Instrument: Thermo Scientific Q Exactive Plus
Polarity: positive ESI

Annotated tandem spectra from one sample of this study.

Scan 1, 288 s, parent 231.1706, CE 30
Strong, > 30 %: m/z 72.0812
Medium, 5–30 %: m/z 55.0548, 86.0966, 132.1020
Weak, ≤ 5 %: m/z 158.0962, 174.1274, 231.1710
Ion C11H23N2O3+, likely [M+H]+ of C11H22N2O3; structure open. Class: Carboxylic acids and derivatives. Estimated probability 1.00.
Candidates for C11H22N2O3 [M+H]+, with the chance of each: Valylleucine, CC(C)CC(NC(=O)C(N)C(C)C)C(=O)O 0.08 | ValylIsoleucine, CCC(C)C(NC(=O)C(N)C(C)C)C(=O)O 0.05 | not listed 0.87
Peaks: 231.1710 precursor | 132.1020 C6H14NO2+ loss of C5H9NO | 86.0966 C5H12N+ | 72.0812 C4H10N+ | 55.0548 C4H7+

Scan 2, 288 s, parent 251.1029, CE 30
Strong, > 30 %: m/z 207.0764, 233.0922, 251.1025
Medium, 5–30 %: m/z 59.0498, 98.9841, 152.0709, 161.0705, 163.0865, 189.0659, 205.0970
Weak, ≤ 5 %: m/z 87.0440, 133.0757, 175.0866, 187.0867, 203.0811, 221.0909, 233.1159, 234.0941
The ion is C12H15N2O4+. Estimated probability 1.00.
Peaks: 251.1025 precursor | 233.0922 C12H13N2O3+ loss of H2O | 207.0764 C10H11N2O3+ loss of C2H4O | 205.0970 C11H13N2O2+ loss of CH2O2 | 203.0811 C11H11N2O2+ loss of CH4O2 | 189.0659 C10H9N2O2+ loss of C2H6O2 | 163.0865 C9H11N2O+ loss of C3H4O3 | 161.0705 C9H9N2O+ loss of C3H6O3 | 152.0709 C8H10NO2+ loss of C4H5NO2 | 59.0498 C3H7O+

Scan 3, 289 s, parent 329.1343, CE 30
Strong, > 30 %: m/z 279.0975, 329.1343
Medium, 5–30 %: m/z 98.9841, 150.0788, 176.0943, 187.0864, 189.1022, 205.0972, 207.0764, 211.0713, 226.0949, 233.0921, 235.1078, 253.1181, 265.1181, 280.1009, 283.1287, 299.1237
Ion C14H21N2O7+, likely [M+H]+ of C14H20N2O7; structure open. Class: Carboxylic acids and derivatives. Estimated probability 0.96.
Candidates for C14H20N2O7 [M+H]+, with the chance of each: CC=C(NC1=C(OC)C(=NCC(=O)O)CC(O)(CO)C1)C(=O)O 0.21 | COC1=C(NC(C(=O)O)C(C)O)C=C(CO)CC1=NCC(=O)O (in silico) 0.07 | not listed 0.72
Peaks: 329.1343 precursor | 299.1237 C13H19N2O6+ loss of CH2O | 283.1287 C13H19N2O5+ loss of CH2O2 | 279.0975 C13H15N2O5+ loss of CH6O2 | 265.1181 C13H17N2O4+ loss of CH2O2 + H2O | 253.1181 C12H17N2O4+ loss of C2H4O3 | 235.1078 C12H15N2O3+ loss of C2H6O4 | 233.0921 C12H13N2O3+ loss of C2H8O4 | 211.0713 C9H11N2O4+ | 207.0764 C10H11N2O3+ | 205.0972 C11H13N2O2+ | 189.1022 C11H13N2O+ | 187.0864 C11H11N2O+ | 176.0943 C10H12N2O+•

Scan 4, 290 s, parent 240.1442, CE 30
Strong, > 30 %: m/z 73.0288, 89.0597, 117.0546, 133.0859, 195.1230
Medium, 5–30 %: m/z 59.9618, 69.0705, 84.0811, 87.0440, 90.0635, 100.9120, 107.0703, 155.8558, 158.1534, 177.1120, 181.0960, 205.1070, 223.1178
The ion is C9H22NO6+. Class: Carboxylic acids and derivatives. Estimated probability 1.00.
Peaks: 223.1178 C9H19O6+ loss of NH3 | 205.1070 C9H17O5+ loss of H2O + NH3 | 195.1230 C8H19O5+ loss of CH3NO | 177.1120 C8H17O4+ loss of CH5NO2 | 117.0546 C5H9O3+ | 107.0703 C4H11O3+ | 89.0597 C4H9O2+ | 87.0440 C4H7O2+ | 73.0288 C3H5O2+ | 69.0705 C5H9+

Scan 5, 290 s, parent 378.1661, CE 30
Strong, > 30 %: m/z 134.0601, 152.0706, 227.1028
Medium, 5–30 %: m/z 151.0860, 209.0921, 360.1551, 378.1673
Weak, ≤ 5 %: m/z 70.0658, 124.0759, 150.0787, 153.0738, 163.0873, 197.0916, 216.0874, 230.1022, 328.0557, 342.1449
Ion C18H24N3O6+, likely [M+H]+ of C18H23N3O6; structure open. Estimated probability 0.87.
Peaks: 378.1673 precursor | 360.1551 C18H22N3O5+ loss of H2O | 227.1028 C10H15N2O4+ | 209.0921 C10H13N2O3+ | 197.0916 C9H13N2O3+ | 152.0706 C8H10NO2+ | 151.0860 C8H11N2O+ | 134.0601 C8H8NO+

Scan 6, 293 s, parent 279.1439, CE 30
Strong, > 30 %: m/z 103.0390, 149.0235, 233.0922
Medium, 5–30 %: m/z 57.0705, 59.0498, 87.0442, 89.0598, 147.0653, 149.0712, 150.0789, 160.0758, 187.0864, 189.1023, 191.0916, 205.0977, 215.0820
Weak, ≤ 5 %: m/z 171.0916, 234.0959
The ion is C12H23O7+. Estimated probability 0.99.
Candidates for C12H22O7 [M+H]+, with the chance of each: 1,4,7,10,13,16-hexaoxacyclooctadecan-2-one, O=C1COCCOCCOCCOCCOCCO1 0.44 | C1=COCCOOCCOCCOCCOCCO1 (in silico) 0.03 | not listed 0.53
Peaks: 191.0916 C8H15O5+ loss of C4H8O2 | 149.0235 C8H5O3+ | 147.0653 C6H11O4+ | 103.0390 C4H7O3+ | 89.0598 C4H9O2+ | 87.0442 C4H7O2+ | 59.0498 C3H7O+ | 57.0705 C4H9+

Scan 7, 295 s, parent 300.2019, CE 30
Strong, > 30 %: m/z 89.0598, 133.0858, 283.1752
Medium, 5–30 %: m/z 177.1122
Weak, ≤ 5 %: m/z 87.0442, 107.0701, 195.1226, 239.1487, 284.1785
Hexaethylene glycol, OCCOCCOCCOCCOCCOCCO; C12H26O7, [M+NH4]+. No standard was run. Class: Organooxygen compounds. Estimated probability 0.95.
Candidates for C12H26O7 [M+NH4]+, with the chance of each: Hexaethylene glycol, OCCOCCOCCOCCOCCOCCO 0.95 | not listed 0.05
Peaks: 283.1752 C12H27O7+ loss of NH3 | 89.0598 C4H9O2+ from *CCOCCO

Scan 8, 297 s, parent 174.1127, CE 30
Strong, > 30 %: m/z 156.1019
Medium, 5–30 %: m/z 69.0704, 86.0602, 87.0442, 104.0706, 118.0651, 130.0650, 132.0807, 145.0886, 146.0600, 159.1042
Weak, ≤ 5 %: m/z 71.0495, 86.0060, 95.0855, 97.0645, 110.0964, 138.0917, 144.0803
The ion is C8H16NO3+. Estimated probability 0.97.
Candidates for C8H15NO3 [M+H]+, with the chance of each: swainsonine, OC1CN2CCCC(O)C2C1O 0.36 | 1,2,3,5,6,7,8,8a-octahydroindolizine-1,7,8-triol, OC1CCN2CCC(O)C2C1O 0.13 | Croalbinecine, OCC1C(O)CN2CCC(O)C12 0.06 | not listed 0.45
Peaks: 156.1019 C8H14NO2+ loss of H2O | 138.0917 C8H12NO+ loss of 2 H2O | 110.0964 C7H12N+ loss of CH2O2 + H2O | 104.0706 C4H10NO2+ loss of C4H6O | 97.0645 C6H9O+ loss of C2H7NO2 | 95.0855 C7H11+ loss of CH5NO3 | 87.0442 C4H7O2+ loss of C4H9NO | 86.0602 C4H8NO+ loss of C4H8O2 | 71.0495 C4H7O+ | 69.0704 C5H9+

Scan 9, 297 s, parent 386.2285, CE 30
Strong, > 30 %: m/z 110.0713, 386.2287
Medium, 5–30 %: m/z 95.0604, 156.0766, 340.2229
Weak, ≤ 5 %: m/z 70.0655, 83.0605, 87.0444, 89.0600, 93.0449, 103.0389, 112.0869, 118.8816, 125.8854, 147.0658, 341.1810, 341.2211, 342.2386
Level 3: related to the [M+H]+ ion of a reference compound, CCCCCC(C)NC(Cc1cnc[nH]1)C(=O)O, with +C5H8O4 (+132.0423 Da). 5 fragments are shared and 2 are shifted. Likely C18H31N3O6, observed as [M+H]+. The link is tentative.
Peaks: 386.2287 precursor | 342.2386 C17H32N3O4+ loss of CO2 | 340.2229 C17H30N3O4+ loss of CH2O2 | 156.0766 C6H10N3O2+ | 112.0869 C5H10N3+ | 110.0713 C5H8N3+ | 95.0604 C5H7N2+ | 93.0449 C5H5N2+ | 83.0605 C4H7N2+

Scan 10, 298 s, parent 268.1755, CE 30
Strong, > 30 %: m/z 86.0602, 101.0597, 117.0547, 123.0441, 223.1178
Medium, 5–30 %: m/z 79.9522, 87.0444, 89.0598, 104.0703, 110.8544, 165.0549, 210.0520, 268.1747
The ion is C11H26NO6+. Estimated probability 0.93.
Peaks: 268.1747 precursor | 223.1178 C9H19O6+ loss of C2H7N | 123.0441 C7H7O2+ | 117.0547 C5H9O3+ | 101.0597 C5H9O2+ | 89.0598 C4H9O2+ | 87.0444 C4H7O2+

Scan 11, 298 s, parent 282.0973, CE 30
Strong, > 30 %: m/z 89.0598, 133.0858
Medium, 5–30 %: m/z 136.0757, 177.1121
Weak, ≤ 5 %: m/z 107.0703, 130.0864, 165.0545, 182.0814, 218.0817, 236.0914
The ion is C13H16NO6+. Class: Carboxylic acids and derivatives. Estimated probability 0.98.
Peaks: 136.0757 C8H10NO+ | 89.0598 C4H9O2+

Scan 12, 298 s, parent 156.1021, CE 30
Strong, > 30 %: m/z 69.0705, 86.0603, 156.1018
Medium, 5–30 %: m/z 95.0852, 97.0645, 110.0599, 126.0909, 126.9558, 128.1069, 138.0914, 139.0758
The ion is C8H14NO2+. Estimated probability 1.00.
Peaks: 156.1018 precursor | 139.0758 C8H11O2+ loss of NH3 | 138.0914 C8H12NO+ loss of H2O | 128.1069 C7H14NO+ loss of CO | 126.0909 C7H12NO+ loss of CH2O | 110.0599 C6H8NO+ loss of C2H6O | 97.0645 C6H9O+ loss of C2H5NO | 95.0852 C7H11+ loss of CH3NO2 | 86.0603 C4H8NO+ loss of C4H6O | 69.0705 C5H9+ loss of C3H5NO2

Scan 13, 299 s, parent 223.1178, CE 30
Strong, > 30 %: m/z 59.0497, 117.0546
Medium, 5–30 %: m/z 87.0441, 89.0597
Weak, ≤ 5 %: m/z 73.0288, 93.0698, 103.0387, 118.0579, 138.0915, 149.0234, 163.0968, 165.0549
Ion C9H19O6+, likely [M+H]+ of C9H18O6; structure open. Estimated probability 1.00.
Candidates for C9H18O6 [M+H]+, with the chance of each: methyl 2-[2-[2-(2-hydroxyethoxy)ethoxy]ethoxy]acetate, COC(=O)COCCOCCOCCO 0.09 | 2-[2-(2-hydroxyethoxy)ethoxy]ethyl 2-methoxyacetate, COCC(=O)OCCOCCOCCO 0.04 | not listed 0.87
Peaks: 117.0546 C5H9O3+ | 89.0597 C4H9O2+ | 87.0441 C4H7O2+ | 59.0497 C3H7O+

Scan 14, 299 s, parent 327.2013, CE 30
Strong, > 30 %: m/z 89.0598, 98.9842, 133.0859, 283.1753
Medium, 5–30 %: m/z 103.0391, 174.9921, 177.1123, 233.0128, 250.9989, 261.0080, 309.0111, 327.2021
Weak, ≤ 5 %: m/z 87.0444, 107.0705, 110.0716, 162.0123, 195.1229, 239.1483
heptaethylene glycol, OCCOCCOCCOCCOCCOCCOCCO; C14H30O8, [M+H]+. No standard was run. Class: Organooxygen compounds. Estimated probability 0.92.
Candidates for C14H30O8 [M+H]+, with the chance of each: heptaethylene glycol, OCCOCCOCCOCCOCCOCCOCCO 0.92 | not listed 0.08
Peaks: 327.2021 precursor | 283.1753 C12H27O7+ loss of C2H4O | 177.1123 C8H17O4+ from *CCOCCOCCOCCO | 103.0391 C4H7O3+ | 89.0598 C4H9O2+ from *CCOCCO

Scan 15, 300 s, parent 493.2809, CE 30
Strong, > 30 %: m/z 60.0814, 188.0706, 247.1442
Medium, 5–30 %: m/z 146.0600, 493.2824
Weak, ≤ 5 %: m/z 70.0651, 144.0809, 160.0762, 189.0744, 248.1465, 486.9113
The ion is C28H37N4O4+. Estimated probability 0.97.
Peaks: 493.2824 precursor | 247.1442 C14H19N2O2+ | 188.0706 C11H10NO2+ | 146.0600 C9H8NO+ | 144.0809 C10H10N+ | 60.0814 C3H10N+

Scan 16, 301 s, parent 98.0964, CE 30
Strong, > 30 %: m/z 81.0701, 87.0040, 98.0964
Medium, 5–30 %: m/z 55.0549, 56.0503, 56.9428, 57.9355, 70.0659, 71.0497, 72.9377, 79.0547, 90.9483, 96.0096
The ion is C6H12N+. Estimated probability 0.99.
Peaks: 98.0964 precursor | 81.0701 C6H9+ loss of NH3 | 70.0659 C4H8N+ loss of C2H4 | 56.0503 C3H6N+ loss of C3H6 | 55.0549 C4H7+ loss of C2H5N

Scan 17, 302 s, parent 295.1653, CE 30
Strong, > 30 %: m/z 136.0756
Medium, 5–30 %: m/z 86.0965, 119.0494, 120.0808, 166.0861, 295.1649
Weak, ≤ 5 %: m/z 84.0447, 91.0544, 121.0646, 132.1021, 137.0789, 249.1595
C15H22N2O4, seen as [M+H]+. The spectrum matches H-Tyr-Leu-OH, CC(C)CC(NC(=O)C(N)Cc1ccc(O)cc1)C(=O)O (MSI level 2). A positional isomer or stereoisomer could give the same spectrum. Belongs to Organic acids and derivatives > Carboxylic acids and derivatives.
Peaks: 295.1649 precursor | 249.1595 C14H21N2O2+ loss of CH2O2 | 166.0861 C9H12NO2+ | 136.0756 C8H10NO+ | 132.1021 C6H14NO2+ | 121.0646 C8H9O+ | 120.0808 C8H10N+ | 119.0494 C8H7O+ | 91.0544 C7H7+ | 86.0965 C5H12N+ | 84.0447 C4H6NO+

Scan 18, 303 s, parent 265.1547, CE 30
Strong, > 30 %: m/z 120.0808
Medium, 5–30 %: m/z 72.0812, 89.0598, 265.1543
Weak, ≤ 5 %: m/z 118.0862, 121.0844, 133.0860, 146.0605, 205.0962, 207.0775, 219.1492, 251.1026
[M+H]+ of Phenylalanylvaline (C14H20N2O3); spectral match. CC(C)C(NC(=O)C(N)Cc1ccccc1)C(=O)O. Class: Organic acids and derivatives / Carboxylic acids and derivatives.
Peaks: 265.1543 precursor | 219.1492 C13H19N2O+ loss of CH2O2 | 120.0808 C8H10N+ phenylalanine immonium | 118.0862 C5H12NO2+ from *NC(C(=O)O)C(C)C | 72.0812 C4H10N+ valine immonium

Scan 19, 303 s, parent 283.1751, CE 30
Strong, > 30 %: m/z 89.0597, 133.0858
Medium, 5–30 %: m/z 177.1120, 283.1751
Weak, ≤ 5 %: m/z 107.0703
[M+H]+ of Hexaethylene glycol (C12H26O7); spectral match. O(CCOCCOCCO)CCOCCOCCO A positional isomer or stereoisomer could give the same spectrum. Class: Organooxygen compounds. Possibly an in-source product of 14.
Peaks: 283.1751 precursor | 177.1120 C8H17O4+ from *CCOCCOCCOCCO | 89.0597 C4H9O2+ from *CCOCCO

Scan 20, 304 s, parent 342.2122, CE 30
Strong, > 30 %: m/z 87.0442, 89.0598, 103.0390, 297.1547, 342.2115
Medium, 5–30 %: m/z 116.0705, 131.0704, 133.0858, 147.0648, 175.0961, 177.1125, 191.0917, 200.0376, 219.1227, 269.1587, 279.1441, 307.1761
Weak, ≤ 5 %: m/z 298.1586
The ion is C14H32NO8+. Estimated probability 0.94.
Candidates for C14H28O8 [M+NH4]+, with the chance of each: CCOC(=O)COCCOCCOCCOCCOCCO 0.10 | not listed 0.90
Peaks: 342.2115 precursor | 307.1761 C14H27O7+ loss of H2O + NH3 | 297.1547 C12H25O8+ loss of C2H7N | 279.1441 C12H23O7+ loss of C2H9NO | 269.1587 C11H25O7+ loss of C3H7NO | 177.1125 C8H17O4+ | 175.0961 C8H15O4+ | 147.0648 C6H11O4+ | 131.0704 C6H11O3+ | 103.0390 C4H7O3+ | 89.0598 C4H9O2+ | 87.0442 C4H7O2+

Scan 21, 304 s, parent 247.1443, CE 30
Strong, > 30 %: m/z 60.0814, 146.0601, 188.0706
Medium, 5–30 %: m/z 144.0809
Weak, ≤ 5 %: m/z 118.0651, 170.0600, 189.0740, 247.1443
[M+H]+, C14H18N2O2, c1ccc2c(CC(C(=O)[O-])[N+](C)(C)C)c[nH]c2c1, Hypaphorine [level 2]. Belongs to Carboxylic acids and derivatives.
Peaks: 247.1443 precursor | 188.0706 C11H10NO2+ loss of C3H9N | 170.0600 C11H8NO+ loss of C3H11NO | 146.0601 C9H8NO+ | 144.0809 C10H10N+ | 118.0651 C8H8N+ from *c1c[nH]c2ccccc12 | 60.0814 C3H10N+ protonated trimethylamine

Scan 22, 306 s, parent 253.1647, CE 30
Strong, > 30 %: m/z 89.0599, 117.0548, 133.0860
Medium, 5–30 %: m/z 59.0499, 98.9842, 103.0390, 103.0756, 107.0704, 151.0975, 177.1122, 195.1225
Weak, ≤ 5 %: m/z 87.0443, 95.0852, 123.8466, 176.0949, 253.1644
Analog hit: Tetraethyleneglycol monobutyl ether | CCCCOCCOCCOCCOCCO | [M+H]+ | delta +1.9793 | +O -CH2. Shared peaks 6, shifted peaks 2. That gives C11H24O6 ([M+H]+). The formula is firmer than the structure.
Peaks: 253.1644 precursor | 195.1225 C8H19O5+ loss of C3H6O | 177.1122 C8H17O4+ loss of C3H8O2 | 107.0704 C4H11O3+ | 103.0756 C5H11O2+ | 89.0599 C4H9O2+ | 87.0443 C4H7O2+ | 59.0499 C3H7O+

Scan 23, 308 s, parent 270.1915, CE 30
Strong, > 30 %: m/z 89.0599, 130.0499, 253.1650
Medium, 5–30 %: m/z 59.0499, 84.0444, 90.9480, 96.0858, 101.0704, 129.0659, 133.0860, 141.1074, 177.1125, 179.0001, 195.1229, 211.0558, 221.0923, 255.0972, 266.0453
The ion is C11H28NO6+. Class: Organooxygen compounds. Estimated probability 0.97.
Peaks: 253.1650 C11H25O6+ loss of NH3 | 195.1229 C8H19O5+ loss of C3H9NO | 177.1125 C8H17O4+ loss of C3H11NO2 | 89.0599 C4H9O2+ | 59.0499 C3H7O+

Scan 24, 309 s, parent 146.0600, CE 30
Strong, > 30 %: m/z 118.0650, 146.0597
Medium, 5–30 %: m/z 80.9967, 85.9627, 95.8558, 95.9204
The ion is C9H8NO+. Estimated probability 0.92.
Peaks: 146.0597 precursor | 118.0650 C8H8N+ loss of CO

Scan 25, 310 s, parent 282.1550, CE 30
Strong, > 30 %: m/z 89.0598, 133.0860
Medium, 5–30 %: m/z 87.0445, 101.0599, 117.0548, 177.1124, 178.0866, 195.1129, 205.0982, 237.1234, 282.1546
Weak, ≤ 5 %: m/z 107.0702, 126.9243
The ion is C11H24NO7+. Estimated probability 0.93.
Peaks: 282.1546 precursor | 178.0866 C10H12NO2+ | 177.1124 C8H17O4+ | 117.0548 C5H9O3+ | 107.0702 C4H11O3+ | 101.0599 C5H9O2+ | 89.0598 C4H9O2+ | 87.0445 C4H7O2+

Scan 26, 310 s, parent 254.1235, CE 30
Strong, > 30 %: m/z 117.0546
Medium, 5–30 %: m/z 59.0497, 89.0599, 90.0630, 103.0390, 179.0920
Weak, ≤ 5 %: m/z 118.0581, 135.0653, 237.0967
Ion C9H20NO7+, likely [M+NH4]+ of C9H16O7; structure open. Class: Carboxylic acids and derivatives. Estimated probability 0.97.
Peaks: 237.0967 C9H17O7+ loss of NH3 | 179.0920 C7H15O5+ loss of C2H5NO2 | 117.0546 C5H9O3+ | 103.0390 C4H7O3+ | 89.0599 C4H9O2+ | 59.0497 C3H7O+

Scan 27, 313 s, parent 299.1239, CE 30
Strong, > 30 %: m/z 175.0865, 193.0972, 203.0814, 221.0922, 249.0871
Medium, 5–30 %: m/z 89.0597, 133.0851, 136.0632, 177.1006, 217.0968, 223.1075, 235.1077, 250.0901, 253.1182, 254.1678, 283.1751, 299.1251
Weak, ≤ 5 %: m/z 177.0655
Ion C13H19N2O6+, likely [M+H]+ of C13H18N2O6; structure open. Estimated probability 0.96.
Peaks: 299.1251 precursor | 253.1182 C12H17N2O4+ loss of CH2O2 | 249.0871 C12H13N2O4+ loss of CH6O2 | 235.1077 C12H15N2O3+ loss of CH2O2 + H2O | 223.1075 C11H15N2O3+ loss of C2H4O3 | 221.0922 C11H13N2O3+ loss of C2H6O3 | 217.0968 C12H13N2O2+ loss of CH6O4 | 203.0814 C11H11N2O2+ loss of C2H8O4 | 193.0972 C10H13N2O2+ | 177.0655 C9H9N2O2+ | 175.0865 C10H11N2O+ | 89.0597 C4H9O2+

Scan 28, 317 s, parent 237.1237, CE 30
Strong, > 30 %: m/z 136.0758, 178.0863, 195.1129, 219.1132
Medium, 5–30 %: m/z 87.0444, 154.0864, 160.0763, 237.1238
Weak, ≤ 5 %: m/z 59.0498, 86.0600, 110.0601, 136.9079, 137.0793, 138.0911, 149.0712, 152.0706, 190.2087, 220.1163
The ion is C12H17N2O3+. Estimated probability 0.99.
Peaks: 237.1238 precursor | 219.1132 C12H15N2O2+ loss of H2O | 195.1129 C10H15N2O2+ loss of C2H2O | 178.0863 C10H12NO2+ loss of C2H5NO | 160.0763 C10H10NO+ loss of C2H7NO2 | 154.0864 C8H12NO2+ loss of C4H5NO | 152.0706 C8H10NO2+ loss of C4H7NO | 136.0758 C8H10NO+ | 110.0601 C6H8NO+ | 87.0444 C4H7O2+ | 86.0600 C4H8NO+ | 59.0498 C3H7O+

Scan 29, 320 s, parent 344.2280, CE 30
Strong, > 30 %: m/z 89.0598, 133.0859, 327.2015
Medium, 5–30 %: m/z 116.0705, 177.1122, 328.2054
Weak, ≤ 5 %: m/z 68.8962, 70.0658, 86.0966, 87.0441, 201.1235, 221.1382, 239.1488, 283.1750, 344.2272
heptaethylene glycol, OCCOCCOCCOCCOCCOCCOCCO; C14H30O8, [M+NH4]+. No standard was run. Class: Organooxygen compounds. Estimated probability 0.95.
Candidates for C14H30O8 [M+NH4]+, with the chance of each: heptaethylene glycol, OCCOCCOCCOCCOCCOCCOCCO 0.95 | not listed 0.05
Peaks: 344.2272 precursor | 327.2015 C14H31O8+ loss of NH3 | 177.1122 C8H17O4+ from *CCOCCOCCOCCO | 89.0598 C4H9O2+ from *CCOCCO
